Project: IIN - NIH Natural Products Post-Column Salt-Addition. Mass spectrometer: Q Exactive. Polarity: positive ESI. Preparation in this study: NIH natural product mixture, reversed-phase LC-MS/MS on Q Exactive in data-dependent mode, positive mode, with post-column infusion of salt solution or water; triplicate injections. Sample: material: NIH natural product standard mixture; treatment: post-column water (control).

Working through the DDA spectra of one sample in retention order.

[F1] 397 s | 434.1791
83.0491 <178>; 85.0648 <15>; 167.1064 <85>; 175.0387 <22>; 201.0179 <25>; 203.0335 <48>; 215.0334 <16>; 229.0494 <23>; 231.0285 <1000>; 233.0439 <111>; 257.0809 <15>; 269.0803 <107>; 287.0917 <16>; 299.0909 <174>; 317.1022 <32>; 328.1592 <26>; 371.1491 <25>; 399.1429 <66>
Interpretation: Neutral formula C22H24O8 ([M+NH4]+); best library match [3-hydroxy-1-(4-methoxy-7-oxofuro[3,2-g]chromen-9-yl)oxy-3-methylbutan-2-yl] (E)-2-methylbut-2-enoate, SMILES CC=C(C)C(=O)OC(COc1c2occc2c(OC)c2ccc(=O)oc12)C(C)(C)O. Stereochemistry is not determined.
Fragment ions: 317.1022 = C17H17O6+ (loss of C5H11NO2); 299.0909 = C17H15O5+ (loss of C5H13NO3); 257.0809 = C15H13O4+ (loss of C7H15NO4); 233.0439 = C12H9O5+; 231.0285 = C12H7O5+; 229.0494 = C13H9O4+; 167.1064 = C10H15O2+; 83.0491 = C5H7O+

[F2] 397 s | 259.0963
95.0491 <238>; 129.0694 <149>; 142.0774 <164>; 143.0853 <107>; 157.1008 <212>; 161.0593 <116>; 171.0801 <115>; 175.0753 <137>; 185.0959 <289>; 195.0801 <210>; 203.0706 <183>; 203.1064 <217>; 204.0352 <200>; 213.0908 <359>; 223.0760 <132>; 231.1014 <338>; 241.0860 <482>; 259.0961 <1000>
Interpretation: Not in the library, but it fragments like Psilostachyin B (C=C1C(=O)OC2C1CCC(C)=C1CCC(=O)OC12C) offset by -4.0313 = -H4. So [M+H]+ of C15H14O4. Treat the relationship as a lead only.
Fragment ions: 259.0961 = precursor; 241.0860 = C15H13O3+ (loss of H2O); 231.1014 = C14H15O3+ (loss of CO); 223.0760 = C15H11O2+ (loss of 2 H2O); 213.0908 = C14H13O2+ (loss of CH2O2); 203.1064 = C13H15O2+ (loss of C2O2); 203.0706 = C12H11O3+ (loss of C3H4O); 195.0801 = C14H11O+ (loss of CH2O2 + H2O); 185.0959 = C13H13O+ (loss of C2H2O3); 175.0753 = C11H11O2+ (loss of C4H4O2); 171.0801 = C12H11O+ (loss of C3H4O3); 161.0593 = C10H9O2+ (loss of C5H6O2); 157.1008 = C12H13+ (loss of C3H2O4); 143.0853 = C11H11+ (loss of C4H4O4); 142.0774 = C11H10+•; 129.0694 = C10H9+ (loss of C5H6O4); 95.0491 = C6H7O+ (loss of C9H8O3)

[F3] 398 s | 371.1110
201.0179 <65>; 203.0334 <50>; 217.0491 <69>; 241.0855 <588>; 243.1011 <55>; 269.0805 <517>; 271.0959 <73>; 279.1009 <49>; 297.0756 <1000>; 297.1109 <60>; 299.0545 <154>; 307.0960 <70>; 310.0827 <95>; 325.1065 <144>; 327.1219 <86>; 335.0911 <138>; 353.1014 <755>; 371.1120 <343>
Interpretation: Formula C20H18O7, ion [M+H]+. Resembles 1-[(Z)-but-2-en-2-yl]-3,9-dihydroxy-4,7-dimethyl-6-oxobenzo[b][1,4]benzodioxepine-2-carboxylic acid (c1c(O)cc(C)c2c1Oc1c(c(C)c(O)c(C(=O)O)c1C(C)=CC)OC2=O) but not peak for peak; possibly an isomer. Compound class: Phenylpropanoids and polyketides / Depsides and depsidones.
Fragment ions: 371.1120 = precursor; 353.1014 = C20H17O6+ (loss of H2O); 335.0911 = C20H15O5+ (loss of 2 H2O); 325.1065 = C19H17O5+ (loss of CH2O2); 299.0545 = C16H11O6+ (loss of C4H8O); 297.0756 = C17H13O5+ (loss of C3H6O2); 271.0959 = C16H15O4+ (loss of C4H4O3); 269.0805 = C16H13O4+ (loss of C4H6O3); 243.1011 = C15H15O3+ (loss of C5H4O4); 241.0855 = C15H13O3+ (loss of C5H6O4); 217.0491 = C12H9O4+ (loss of C8H10O3)

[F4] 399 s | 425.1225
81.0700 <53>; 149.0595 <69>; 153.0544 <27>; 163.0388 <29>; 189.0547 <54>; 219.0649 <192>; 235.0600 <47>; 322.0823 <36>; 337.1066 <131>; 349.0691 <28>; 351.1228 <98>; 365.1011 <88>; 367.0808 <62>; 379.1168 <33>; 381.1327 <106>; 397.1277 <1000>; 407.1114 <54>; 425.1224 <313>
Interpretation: C23H22O9, seen as [M+H-H2O]+. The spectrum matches Villol, C=C(C)C1Cc2c(cc(O)c3c2OC2C(O)Oc4cc(OC)c(OC)cc4C2(O)C3=O)O1 (MSI level 2).
Fragment ions: 425.1224 = precursor; 407.1114 = C23H19O7+ (loss of H2O); 397.1277 = C22H21O7+ (loss of CO); 379.1168 = C22H19O6+ (loss of CH2O2); 367.0808 = C20H15O7+ (loss of C3H6O); 365.1011 = C21H17O6+ (loss of C2H4O2); 351.1228 = C21H19O5+ (loss of C2H2O3); 349.0691 = C20H13O6+ (loss of C3H8O2); 337.1066 = C20H17O5+ (loss of C3H4O3); 235.0600 = C12H11O5+ (loss of C11H10O3); 219.0649 = C12H11O4+; 189.0547 = C11H9O3+; 163.0388 = C9H7O3+; 153.0544 = C8H9O3+; 149.0595 = C9H9O2+; 81.0700 = C6H9+

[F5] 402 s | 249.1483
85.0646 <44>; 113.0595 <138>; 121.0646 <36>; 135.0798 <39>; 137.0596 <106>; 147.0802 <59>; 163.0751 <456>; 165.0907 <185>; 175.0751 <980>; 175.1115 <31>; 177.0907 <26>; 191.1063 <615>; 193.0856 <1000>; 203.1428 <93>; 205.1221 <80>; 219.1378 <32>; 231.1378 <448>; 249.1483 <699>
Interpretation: Composition C15H21O3+; not identified further.
Ranked candidates for C15H20O3 [M+H]+: CC=CCCc1cc(O)c2c(c1)OC(C)C2CO: 16%; none of these: 84%
Fragment ions: 249.1483 = precursor; 231.1378 = C15H19O2+ (loss of H2O); 205.1221 = C13H17O2+ (loss of C2H4O); 203.1428 = C14H19O+ (loss of CH2O2); 193.0856 = C11H13O3+ (loss of C4H8); 191.1063 = C12H15O2+ (loss of C3H6O); 175.0751 = C11H11O2+ (loss of C4H10O); 165.0907 = C10H13O2+ (loss of C5H8O); 163.0751 = C10H11O2+ (loss of C5H10O); 147.0802 = C10H11O+ (loss of C5H10O2); 137.0596 = C8H9O2+ (loss of C7H12O); 113.0595 = C6H9O2+ (loss of C9H12O); 85.0646 = C5H9O+ (loss of C10H12O2)

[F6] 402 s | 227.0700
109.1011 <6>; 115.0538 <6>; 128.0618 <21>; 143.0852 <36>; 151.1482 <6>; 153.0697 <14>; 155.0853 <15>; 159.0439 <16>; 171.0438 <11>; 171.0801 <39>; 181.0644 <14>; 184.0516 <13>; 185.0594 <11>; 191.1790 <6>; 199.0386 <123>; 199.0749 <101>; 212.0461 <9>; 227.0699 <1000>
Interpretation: Composition C14H11O3+; not identified further. Likely class: Coumarins and derivatives. Possibly formed in the source.
Fragment ions: 227.0699 = precursor; 199.0749 = C13H11O2+ (loss of CO); 199.0386 = C12H7O3+ (loss of C2H4); 185.0594 = C12H9O2+ (loss of C2H2O); 184.0516 = C12H8O2+•; 181.0644 = C13H9O+ (loss of CH2O2); 171.0801 = C12H11O+ (loss of C2O2); 171.0438 = C11H7O2+ (loss of C3H4O); 159.0439 = C10H7O2+ (loss of C4H4O); 155.0853 = C12H11+ (loss of C2O3); 153.0697 = C12H9+ (loss of C2H2O3); 143.0852 = C11H11+ (loss of C3O3); 128.0618 = C10H8+•; 115.0538 = C9H7+ (loss of C5H4O3)

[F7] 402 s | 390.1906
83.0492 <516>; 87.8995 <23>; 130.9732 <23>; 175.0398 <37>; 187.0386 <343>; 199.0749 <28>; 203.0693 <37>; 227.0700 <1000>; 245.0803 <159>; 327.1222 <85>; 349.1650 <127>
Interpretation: Composition C21H28NO6+; not identified further. Likely class: Coumarins and derivatives.
Fragment ions: 349.1650 = C19H25O6+ (loss of C2H3N); 327.1222 = C19H19O5+ (loss of C2H9NO); 245.0803 = C14H13O4+ (loss of C7H15NO2); 227.0700 = C14H11O3+ (loss of C7H17NO3); 187.0386 = C11H7O3+; 83.0492 = C5H7O+

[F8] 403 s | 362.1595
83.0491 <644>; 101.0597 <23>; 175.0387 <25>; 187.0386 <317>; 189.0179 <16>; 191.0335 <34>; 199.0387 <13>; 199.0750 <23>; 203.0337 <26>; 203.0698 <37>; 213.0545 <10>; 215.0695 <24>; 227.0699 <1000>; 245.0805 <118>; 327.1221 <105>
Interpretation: Composition C19H24NO6+; not identified further. Likely class: Coumarins and derivatives.
Fragment ions: 327.1221 = C19H19O5+ (loss of H2O + NH3); 245.0805 = C14H13O4+ (loss of C5H11NO2); 227.0699 = C14H11O3+ (loss of C5H13NO3); 187.0386 = C11H7O3+ (loss of C8H17NO3); 83.0491 = C5H7O+
